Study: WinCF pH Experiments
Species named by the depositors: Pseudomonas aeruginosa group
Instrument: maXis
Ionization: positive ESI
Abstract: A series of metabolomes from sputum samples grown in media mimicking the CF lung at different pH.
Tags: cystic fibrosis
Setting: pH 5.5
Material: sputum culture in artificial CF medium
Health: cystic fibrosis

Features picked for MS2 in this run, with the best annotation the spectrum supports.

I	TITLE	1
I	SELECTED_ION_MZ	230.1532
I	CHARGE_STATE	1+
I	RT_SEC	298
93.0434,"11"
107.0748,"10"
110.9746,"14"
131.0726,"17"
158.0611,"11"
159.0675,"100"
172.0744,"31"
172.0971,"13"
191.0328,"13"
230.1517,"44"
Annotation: Likely formula C15H19NO ([M+H]+, ion C15H20NO+). Class: Quinolines and derivatives. Estimated probability 0.96.
Peak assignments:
- 230.1517: precursor
- 172.0744: C11H10NO+ (C4H10 lost)
- 159.0675: C10H9NO+•
- 131.0726: C9H9N+•
Candidates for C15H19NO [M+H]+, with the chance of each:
- 2-hexyl-1H-quinolin-4-one, CCCCCCc1cc(=O)c2ccccc2[nH]1 (in silico), p=11%
- 2-(2,3-dimethylbutyl)quinoline-4-one, CC(C)C(C)Cc1cc(=O)c2ccccc2[nH]1, p=7%
- something else, p=82%

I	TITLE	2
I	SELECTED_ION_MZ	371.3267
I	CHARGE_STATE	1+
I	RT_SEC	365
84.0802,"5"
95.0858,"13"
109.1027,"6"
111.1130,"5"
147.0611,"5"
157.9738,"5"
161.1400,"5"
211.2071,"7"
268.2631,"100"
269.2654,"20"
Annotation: Ion formula C21H43N2O3+; adduct and structure open. Estimated probability 0.99.
Peak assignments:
- 268.2631: C17H34NO+
- 95.0858: C7H11+
- 84.0802: C5H10N+

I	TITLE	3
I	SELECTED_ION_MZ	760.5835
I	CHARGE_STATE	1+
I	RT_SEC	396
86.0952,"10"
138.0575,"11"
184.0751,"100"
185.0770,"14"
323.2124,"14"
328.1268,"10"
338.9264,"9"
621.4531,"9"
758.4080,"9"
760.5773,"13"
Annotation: Likely formula C42H82NO8P ([M+H]+, ion C42H83NO8P+). Estimated probability 0.92.
Peak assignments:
- 760.5773: precursor
- 184.0751: C12H10NO+

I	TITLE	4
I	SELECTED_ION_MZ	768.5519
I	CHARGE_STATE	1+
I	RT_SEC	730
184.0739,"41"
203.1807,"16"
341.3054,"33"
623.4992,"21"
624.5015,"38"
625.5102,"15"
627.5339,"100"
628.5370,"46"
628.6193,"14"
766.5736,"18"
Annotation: Ion formula C43H79NO8P+; adduct and structure open. Estimated probability 0.98.
Peak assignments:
- 627.5339: C41H71O4+
- 341.3054: C21H41O3+
- 184.0739: C5H15NO4P+
